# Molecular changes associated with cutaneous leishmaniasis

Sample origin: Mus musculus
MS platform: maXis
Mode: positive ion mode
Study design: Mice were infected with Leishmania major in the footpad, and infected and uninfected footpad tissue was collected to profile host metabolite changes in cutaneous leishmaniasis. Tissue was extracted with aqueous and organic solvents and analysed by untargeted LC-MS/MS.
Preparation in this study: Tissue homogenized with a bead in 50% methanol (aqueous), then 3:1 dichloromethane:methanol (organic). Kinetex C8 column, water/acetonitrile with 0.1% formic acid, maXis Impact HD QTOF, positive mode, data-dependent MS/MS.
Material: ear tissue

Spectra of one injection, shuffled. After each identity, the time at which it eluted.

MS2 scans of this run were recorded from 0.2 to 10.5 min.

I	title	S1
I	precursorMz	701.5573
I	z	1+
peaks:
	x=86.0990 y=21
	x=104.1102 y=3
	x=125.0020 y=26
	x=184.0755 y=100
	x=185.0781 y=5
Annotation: SM 34:2;O2, C39H77N2O6P, [M+H]+; sphingomyelin by its class-specific fragments. Eluted at 4.4 min.

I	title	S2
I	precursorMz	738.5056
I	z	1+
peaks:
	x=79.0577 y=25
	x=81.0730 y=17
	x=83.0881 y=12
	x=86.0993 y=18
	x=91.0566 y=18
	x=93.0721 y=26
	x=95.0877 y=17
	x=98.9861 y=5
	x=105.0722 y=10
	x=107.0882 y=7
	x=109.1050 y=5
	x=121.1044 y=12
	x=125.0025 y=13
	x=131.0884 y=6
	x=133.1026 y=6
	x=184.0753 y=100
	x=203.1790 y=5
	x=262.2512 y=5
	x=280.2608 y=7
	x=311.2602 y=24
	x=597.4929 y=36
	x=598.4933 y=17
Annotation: Composition C41H73NO8P+; not identified further. Eluted at 4.9 min.
Peak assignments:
  597.4929 C39H65O4+
  311.2602 C19H35O3+
  262.2512 C18H32N+
  203.1790 C15H23+
  133.1026 C10H13+

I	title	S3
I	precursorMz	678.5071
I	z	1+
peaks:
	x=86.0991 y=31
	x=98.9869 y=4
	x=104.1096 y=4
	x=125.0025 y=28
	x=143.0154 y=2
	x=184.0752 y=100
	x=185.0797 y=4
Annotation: phosphatidylcholine; PC 28:0; C36H72NO8P; [M+H]+. Eluted at 4.6 min.

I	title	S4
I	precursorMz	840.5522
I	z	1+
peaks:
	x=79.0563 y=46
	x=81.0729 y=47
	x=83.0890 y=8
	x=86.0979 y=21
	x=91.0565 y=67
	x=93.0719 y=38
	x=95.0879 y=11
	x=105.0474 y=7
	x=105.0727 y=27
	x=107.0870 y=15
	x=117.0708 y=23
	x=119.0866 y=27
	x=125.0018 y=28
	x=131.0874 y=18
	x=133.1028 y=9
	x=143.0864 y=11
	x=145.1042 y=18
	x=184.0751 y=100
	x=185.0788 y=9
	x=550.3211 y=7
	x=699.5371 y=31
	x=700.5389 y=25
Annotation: Composition C49H79NO8P+; not identified further. Likely class: Glycerophospholipids. Eluted at 5.4 min.
Peak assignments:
  700.5389 C43H75NO4P+
  699.5371 C47H71O4+
  143.0864 C11H11+
  133.1028 C10H13+
  131.0874 C10H11+
  119.0866 C9H11+
  117.0708 C9H9+
  107.0870 C8H11+
  86.0979 C5H12N+

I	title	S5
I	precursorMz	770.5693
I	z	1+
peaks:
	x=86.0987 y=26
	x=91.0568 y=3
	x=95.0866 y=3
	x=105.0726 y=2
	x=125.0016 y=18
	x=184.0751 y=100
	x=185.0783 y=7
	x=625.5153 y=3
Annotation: Composition C43H81NO8P+; not identified further. Eluted at 5.4 min.
Peak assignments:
  125.0016 C2H6O4P+

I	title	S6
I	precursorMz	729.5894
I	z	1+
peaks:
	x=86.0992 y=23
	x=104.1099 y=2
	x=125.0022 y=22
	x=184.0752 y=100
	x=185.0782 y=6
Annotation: Lipid: SM 36:2;O2 (C41H81N2O6P, [M+H]+). Eluted at 4.9 min.

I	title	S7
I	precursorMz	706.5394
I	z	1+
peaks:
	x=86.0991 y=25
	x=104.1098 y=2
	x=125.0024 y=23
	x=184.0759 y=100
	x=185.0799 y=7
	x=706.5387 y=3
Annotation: phosphatidylcholine; PC 30:0; C38H76NO8P; [M+H]+. Eluted at 5.3 min.
Peak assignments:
  706.5387 C38H77NO8P+ (precursor)
  184.0759 C12H10NO+

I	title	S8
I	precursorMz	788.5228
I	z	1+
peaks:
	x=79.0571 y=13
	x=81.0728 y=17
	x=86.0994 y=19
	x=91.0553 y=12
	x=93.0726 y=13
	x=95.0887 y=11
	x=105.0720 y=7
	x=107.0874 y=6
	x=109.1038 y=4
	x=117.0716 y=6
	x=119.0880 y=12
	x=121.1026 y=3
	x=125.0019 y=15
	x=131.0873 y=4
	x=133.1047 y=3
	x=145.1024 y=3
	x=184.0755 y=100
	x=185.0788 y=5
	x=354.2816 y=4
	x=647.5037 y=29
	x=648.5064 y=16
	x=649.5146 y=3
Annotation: Composition C45H75NO8P+; not identified further. Eluted at 4.9 min.
Peak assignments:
  647.5037 C43H67O4+
  117.0716 C9H9+
  91.0553 C7H7+

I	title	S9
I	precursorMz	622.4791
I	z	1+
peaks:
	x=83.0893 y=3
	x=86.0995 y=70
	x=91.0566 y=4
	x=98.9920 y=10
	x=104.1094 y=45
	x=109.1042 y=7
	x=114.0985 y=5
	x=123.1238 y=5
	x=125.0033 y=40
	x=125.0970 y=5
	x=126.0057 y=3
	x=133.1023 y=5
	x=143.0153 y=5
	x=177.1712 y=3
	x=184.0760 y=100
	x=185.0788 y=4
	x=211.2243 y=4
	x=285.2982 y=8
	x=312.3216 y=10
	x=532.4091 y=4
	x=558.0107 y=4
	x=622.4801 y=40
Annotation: [M+H]+ of PC O-25:0, C33H68NO7P. Eluted at 4.4 min.
Peak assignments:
  622.4801 C33H69NO7P+ (precursor)
  532.4091 C29H59NO5P+ loss of C4H10O2
  184.0760 C12H10NO+
  133.1023 C10H13+
  125.0970 C8H13O+

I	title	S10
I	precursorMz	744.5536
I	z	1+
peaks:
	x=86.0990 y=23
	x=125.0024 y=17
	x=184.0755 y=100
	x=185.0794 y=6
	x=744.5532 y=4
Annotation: Composition C41H79NO8P+; not identified further. Eluted at 5.3 min.

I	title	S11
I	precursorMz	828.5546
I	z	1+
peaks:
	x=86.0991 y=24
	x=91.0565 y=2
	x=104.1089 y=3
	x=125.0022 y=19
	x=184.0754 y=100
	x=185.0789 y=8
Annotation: phosphatidylcholine; PC 40:9; C48H78NO8P; [M+H]+. Eluted at 4.6 min.

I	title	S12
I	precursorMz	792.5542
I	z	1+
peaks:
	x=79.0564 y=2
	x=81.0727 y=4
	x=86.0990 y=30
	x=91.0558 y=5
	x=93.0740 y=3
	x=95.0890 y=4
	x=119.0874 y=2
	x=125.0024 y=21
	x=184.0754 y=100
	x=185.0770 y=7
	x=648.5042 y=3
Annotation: The ion is best explained as C45H79NO8P+. Eluted at 5.2 min.
Peak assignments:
  91.0558 C7H7+

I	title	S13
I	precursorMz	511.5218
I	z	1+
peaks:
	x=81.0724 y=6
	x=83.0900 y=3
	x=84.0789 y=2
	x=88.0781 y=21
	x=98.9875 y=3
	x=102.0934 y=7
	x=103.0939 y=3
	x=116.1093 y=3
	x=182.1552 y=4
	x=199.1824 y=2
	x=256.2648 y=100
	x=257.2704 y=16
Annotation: Composition C32H67N2O2+; not identified further. Eluted at 3.4 min.
Peak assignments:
  256.2648 C16H34NO+
  182.1552 C11H20NO+

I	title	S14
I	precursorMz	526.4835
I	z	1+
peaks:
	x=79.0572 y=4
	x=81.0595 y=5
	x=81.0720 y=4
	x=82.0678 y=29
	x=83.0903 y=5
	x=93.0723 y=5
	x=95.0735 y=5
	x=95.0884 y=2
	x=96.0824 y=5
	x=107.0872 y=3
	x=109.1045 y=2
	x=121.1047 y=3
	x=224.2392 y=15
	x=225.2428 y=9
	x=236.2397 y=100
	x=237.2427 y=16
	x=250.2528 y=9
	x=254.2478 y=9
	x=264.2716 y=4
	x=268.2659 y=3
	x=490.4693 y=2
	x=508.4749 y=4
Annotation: Composition C32H64NO4+; not identified further. Eluted at 5.2 min.
Peak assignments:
  264.2716 C18H34N+
  254.2478 C16H32NO+
  250.2528 C17H32N+
  236.2397 C16H30N+
  224.2392 C15H30N+
  96.0824 C6H10N+

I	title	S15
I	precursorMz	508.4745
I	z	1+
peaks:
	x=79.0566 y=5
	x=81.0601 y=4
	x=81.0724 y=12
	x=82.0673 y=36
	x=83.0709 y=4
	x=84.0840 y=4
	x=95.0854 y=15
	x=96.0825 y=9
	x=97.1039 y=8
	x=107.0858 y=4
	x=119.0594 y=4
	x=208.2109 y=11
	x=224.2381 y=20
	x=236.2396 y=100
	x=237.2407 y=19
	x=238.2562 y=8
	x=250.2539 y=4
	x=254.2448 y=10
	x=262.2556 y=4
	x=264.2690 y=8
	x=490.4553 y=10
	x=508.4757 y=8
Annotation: Composition C32H62NO3+; not identified further. Eluted at 5.2 min.
Peak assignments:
  508.4757 C32H62NO3+ (precursor)
  264.2690 C18H34N+
  262.2556 C18H32N+
  250.2539 C17H32N+
  236.2396 C16H30N+
  224.2381 C15H30N+
  96.0825 C6H10N+
  95.0854 C7H11+

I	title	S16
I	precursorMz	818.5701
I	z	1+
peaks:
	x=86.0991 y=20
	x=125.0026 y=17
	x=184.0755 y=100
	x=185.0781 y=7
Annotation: Composition C47H81NO8P+; not identified further. Eluted at 5.2 min.

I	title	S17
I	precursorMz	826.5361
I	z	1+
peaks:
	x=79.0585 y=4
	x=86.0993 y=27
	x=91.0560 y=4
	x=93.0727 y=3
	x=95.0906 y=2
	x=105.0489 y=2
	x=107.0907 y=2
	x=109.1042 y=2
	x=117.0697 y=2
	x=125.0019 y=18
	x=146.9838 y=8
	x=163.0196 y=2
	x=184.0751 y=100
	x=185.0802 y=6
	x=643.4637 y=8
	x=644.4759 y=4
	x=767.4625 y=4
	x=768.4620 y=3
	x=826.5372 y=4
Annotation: Composition C46H78NNaO8P+; not identified further. Another ion of the same compound would help confirm this. Eluted at 4.9 min.
Peak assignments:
  826.5372 C46H78NNaO8P+ (precursor)
  767.4625 C43H69NaO8P+ loss of C3H9N
  146.9838 C4H4O4P+

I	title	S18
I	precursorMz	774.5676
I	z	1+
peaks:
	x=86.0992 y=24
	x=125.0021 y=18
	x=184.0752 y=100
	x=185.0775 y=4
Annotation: Composition C42H81NO9P+; not identified further. Eluted at 4.7 min.

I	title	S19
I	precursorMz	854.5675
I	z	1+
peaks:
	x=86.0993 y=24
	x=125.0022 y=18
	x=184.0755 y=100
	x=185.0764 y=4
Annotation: Level 3: PC 42:10 | C50H80NO8P | [M+H]+. Eluted at 5.0 min.
